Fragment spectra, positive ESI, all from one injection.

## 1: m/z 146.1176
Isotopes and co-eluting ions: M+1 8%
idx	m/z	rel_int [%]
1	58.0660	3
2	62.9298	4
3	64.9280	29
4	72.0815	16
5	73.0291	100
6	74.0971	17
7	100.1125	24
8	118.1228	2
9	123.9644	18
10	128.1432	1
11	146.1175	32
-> The ion is C7H16NO2+. RT = 11.8 min Collision energy 60.
Peak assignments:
  m/z 146.1175 precursor
  m/z 100.1125 C6H14N+
  m/z 74.0971 C4H12N+
  m/z 73.0291 C3H5O2+
  m/z 72.0815 C4H10N+

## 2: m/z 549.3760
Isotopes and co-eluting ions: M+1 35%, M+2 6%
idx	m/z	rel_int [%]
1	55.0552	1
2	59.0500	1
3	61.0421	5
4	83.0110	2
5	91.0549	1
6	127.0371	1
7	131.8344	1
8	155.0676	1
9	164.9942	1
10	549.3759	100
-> Not annotated. RT = 11.5 min Collision energy 60.

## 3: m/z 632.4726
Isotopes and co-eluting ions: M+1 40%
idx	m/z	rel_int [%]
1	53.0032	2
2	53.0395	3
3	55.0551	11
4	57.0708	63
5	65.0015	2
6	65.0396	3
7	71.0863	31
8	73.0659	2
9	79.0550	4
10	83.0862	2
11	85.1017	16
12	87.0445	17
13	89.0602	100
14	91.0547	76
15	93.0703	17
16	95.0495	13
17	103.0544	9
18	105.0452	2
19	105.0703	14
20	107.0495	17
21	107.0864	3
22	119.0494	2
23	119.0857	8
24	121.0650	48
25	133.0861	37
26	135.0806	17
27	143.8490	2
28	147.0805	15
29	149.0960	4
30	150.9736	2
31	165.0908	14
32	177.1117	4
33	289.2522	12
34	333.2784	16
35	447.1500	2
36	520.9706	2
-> C34H66NO9+; most likely C34H62O9 as [M+NH4]+. No structure assigned. Likely class: Phenol ethers. RT = 11.6 min Collision energy 60.
Peak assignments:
  m/z 165.0908 C10H13O2+
  m/z 147.0805 C10H11O+
  m/z 135.0806 C9H11O+
  m/z 121.0650 C8H9O+
  m/z 119.0857 C9H11+
  m/z 107.0495 C7H7O+
  m/z 105.0703 C8H9+
  m/z 103.0544 C8H7+
  m/z 95.0495 C6H7O+
  m/z 93.0703 C7H9+
  m/z 91.0547 C7H7+
  m/z 87.0445 C4H7O2+
  m/z 85.1017 C6H13+
  m/z 71.0863 C5H11+
  m/z 57.0708 C4H9+
  m/z 55.0551 C4H7+
Chance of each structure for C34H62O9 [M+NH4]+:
  CCCCCCCCCCCCc1ccc(OCCOCCOCCOCCOCCOCCOCCOCCO)cc1 (in silico): 0.15
  CCCCCCCCCCc1ccc(OCCCCOCCOCCOCCOCCOCCOCCOCCO)cc1 (in silico): 0.03
  not listed: 0.82

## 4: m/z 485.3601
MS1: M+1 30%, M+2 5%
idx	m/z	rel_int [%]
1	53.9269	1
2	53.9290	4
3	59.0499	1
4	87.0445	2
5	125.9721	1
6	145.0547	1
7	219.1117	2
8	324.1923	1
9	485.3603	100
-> No annotation. RT = 11.7 min Collision energy 60.

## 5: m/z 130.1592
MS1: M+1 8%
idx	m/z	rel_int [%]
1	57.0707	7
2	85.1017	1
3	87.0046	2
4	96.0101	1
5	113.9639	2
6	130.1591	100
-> The ion is C8H20N+. Likely class: Organonitrogen compounds. RT = 11.7 min Collision energy 60.
Peak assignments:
  m/z 130.1591 precursor
  m/z 85.1017 C6H13+
  m/z 57.0707 C4H9+

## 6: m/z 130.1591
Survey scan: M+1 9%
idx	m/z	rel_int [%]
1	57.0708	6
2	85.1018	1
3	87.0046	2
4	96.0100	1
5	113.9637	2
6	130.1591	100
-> The ion is C8H20N+. Likely class: Organonitrogen compounds. RT = 11.5 min Collision energy 60.
Peak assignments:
  m/z 130.1591 precursor
  m/z 85.1018 C6H13+
  m/z 57.0708 C4H9+

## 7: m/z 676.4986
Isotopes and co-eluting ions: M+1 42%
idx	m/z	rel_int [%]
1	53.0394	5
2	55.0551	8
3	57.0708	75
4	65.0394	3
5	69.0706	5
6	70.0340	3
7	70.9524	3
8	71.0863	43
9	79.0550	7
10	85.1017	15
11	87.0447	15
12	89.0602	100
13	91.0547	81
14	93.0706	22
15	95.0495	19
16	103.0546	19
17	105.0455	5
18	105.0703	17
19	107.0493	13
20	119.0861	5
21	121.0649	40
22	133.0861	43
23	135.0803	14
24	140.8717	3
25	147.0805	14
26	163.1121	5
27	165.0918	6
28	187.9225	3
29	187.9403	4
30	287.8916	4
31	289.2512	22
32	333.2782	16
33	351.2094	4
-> C36H70NO10+; most likely C36H66O10 as [M+NH4]+. No structure assigned. Likely class: Phenol ethers. RT = 11.5 min Collision energy 60.
Peak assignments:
  m/z 165.0918 C10H13O2+
  m/z 163.1121 C11H15O+
  m/z 147.0805 C10H11O+
  m/z 135.0803 C9H11O+
  m/z 121.0649 C8H9O+
  m/z 119.0861 C9H11+
  m/z 107.0493 C7H7O+
  m/z 105.0703 C8H9+
  m/z 103.0546 C8H7+
  m/z 95.0495 C6H7O+
  m/z 93.0706 C7H9+
  m/z 91.0547 C7H7+
  m/z 87.0447 C4H7O2+
  m/z 85.1017 C6H13+
  m/z 79.0550 C6H7+
  m/z 71.0863 C5H11+
  m/z 69.0706 C5H9+
  m/z 57.0708 C4H9+
  m/z 55.0551 C4H7+
  m/z 53.0394 C4H5+
Chance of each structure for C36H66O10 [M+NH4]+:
  CCCCCCCCCCCCc1ccc(OCCOCCOCCOCCOCCOCCOCCOCCOCCO)cc1: 0.47
  CCCCCCCCCCc1ccc(OCCCCOCCOCCOCCOCCOCCOCCOCCOCCO)cc1 (in silico): 0.03
  not listed: 0.50

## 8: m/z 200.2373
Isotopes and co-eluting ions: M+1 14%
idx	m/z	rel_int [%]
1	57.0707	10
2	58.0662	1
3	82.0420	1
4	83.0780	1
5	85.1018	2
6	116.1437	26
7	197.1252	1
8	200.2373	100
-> The ion is C13H30N+. Likely class: Organonitrogen compounds. RT = 11.7 min Collision energy 60.
Peak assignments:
  m/z 200.2373 precursor
  m/z 116.1437 C7H18N+
  m/z 85.1018 C6H13+
  m/z 57.0707 C4H9+

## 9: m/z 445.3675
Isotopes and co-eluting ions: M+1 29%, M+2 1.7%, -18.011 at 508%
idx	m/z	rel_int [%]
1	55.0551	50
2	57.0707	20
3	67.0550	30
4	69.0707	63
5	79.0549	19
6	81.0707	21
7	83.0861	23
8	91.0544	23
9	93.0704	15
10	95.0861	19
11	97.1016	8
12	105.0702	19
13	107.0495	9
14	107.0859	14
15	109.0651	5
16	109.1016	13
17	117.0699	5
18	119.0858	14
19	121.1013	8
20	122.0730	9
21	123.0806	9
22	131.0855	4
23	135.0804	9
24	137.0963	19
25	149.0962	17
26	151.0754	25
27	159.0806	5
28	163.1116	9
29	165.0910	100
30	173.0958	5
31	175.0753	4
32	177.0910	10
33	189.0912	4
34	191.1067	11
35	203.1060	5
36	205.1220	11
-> The ion is C29H49O3+. RT = 11.7 min Collision energy 60.
Peak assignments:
  m/z 191.1067 C12H15O2+
  m/z 177.0910 C11H13O2+
  m/z 165.0910 C10H13O2+
  m/z 163.1116 C11H15O+
  m/z 159.0806 C11H11O+
  m/z 151.0754 C9H11O2+
  m/z 149.0962 C10H13O+
  m/z 137.0963 C9H13O+
  m/z 135.0804 C9H11O+
  m/z 123.0806 C8H11O+
  m/z 121.1013 C9H13+
  m/z 119.0858 C9H11+
  m/z 117.0699 C9H9+
  m/z 109.1016 C8H13+
  m/z 109.0651 C7H9O+
  m/z 107.0859 C8H11+
  m/z 107.0495 C7H7O+
  m/z 105.0702 C8H9+
  m/z 97.1016 C7H13+
  m/z 95.0861 C7H11+
  m/z 93.0704 C7H9+
  m/z 91.0544 C7H7+
  m/z 83.0861 C6H11+
  m/z 81.0707 C6H9+
  m/z 79.0549 C6H7+
  m/z 69.0707 C5H9+
  m/z 67.0550 C5H7+
  m/z 57.0707 C4H9+
  m/z 55.0551 C4H7+

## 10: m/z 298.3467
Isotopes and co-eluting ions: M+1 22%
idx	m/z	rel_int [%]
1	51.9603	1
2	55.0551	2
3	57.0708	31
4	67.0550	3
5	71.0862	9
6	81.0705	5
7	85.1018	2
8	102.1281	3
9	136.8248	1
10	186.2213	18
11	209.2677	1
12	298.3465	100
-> The ion is C20H44N+. RT = 11.8 min Collision energy 60.
Peak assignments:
  m/z 298.3465 precursor
  m/z 102.1281 C6H16N+
  m/z 85.1018 C6H13+
  m/z 71.0862 C5H11+
  m/z 57.0708 C4H9+
  m/z 55.0551 C4H7+

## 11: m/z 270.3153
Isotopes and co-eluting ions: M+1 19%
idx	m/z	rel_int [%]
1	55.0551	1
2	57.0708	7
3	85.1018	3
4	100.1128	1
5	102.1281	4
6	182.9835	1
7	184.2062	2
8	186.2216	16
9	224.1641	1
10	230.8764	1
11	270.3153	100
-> The ion is C18H40N+. Likely class: Organonitrogen compounds. RT = 11.7 min Collision energy 60.
Peak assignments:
  m/z 270.3153 precursor
  m/z 186.2216 C12H28N+
  m/z 184.2062 C12H26N+
  m/z 102.1281 C6H16N+
  m/z 85.1018 C6H13+
  m/z 57.0708 C4H9+
  m/z 55.0551 C4H7+

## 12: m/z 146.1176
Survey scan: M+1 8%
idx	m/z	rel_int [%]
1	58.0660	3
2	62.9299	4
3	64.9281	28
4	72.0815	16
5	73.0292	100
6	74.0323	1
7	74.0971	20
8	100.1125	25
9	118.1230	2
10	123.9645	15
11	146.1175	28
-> The ion is C7H16NO2+. RT = 11.5 min Collision energy 60.
Peak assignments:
  m/z 146.1175 precursor
  m/z 100.1125 C6H14N+
  m/z 74.0971 C4H12N+
  m/z 73.0292 C3H5O2+
  m/z 72.0815 C4H10N+

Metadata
Species: Rattus norvegicus
MS platform: Thermo Q Exactive Orbitrap
Dose: 100 mg/kg body weight
Material: feces
Time: 2 weeks
Health: CCl4-induced liver fibrosis
Sample metadata: concentration: 100 mg/kg (body weight)
Project: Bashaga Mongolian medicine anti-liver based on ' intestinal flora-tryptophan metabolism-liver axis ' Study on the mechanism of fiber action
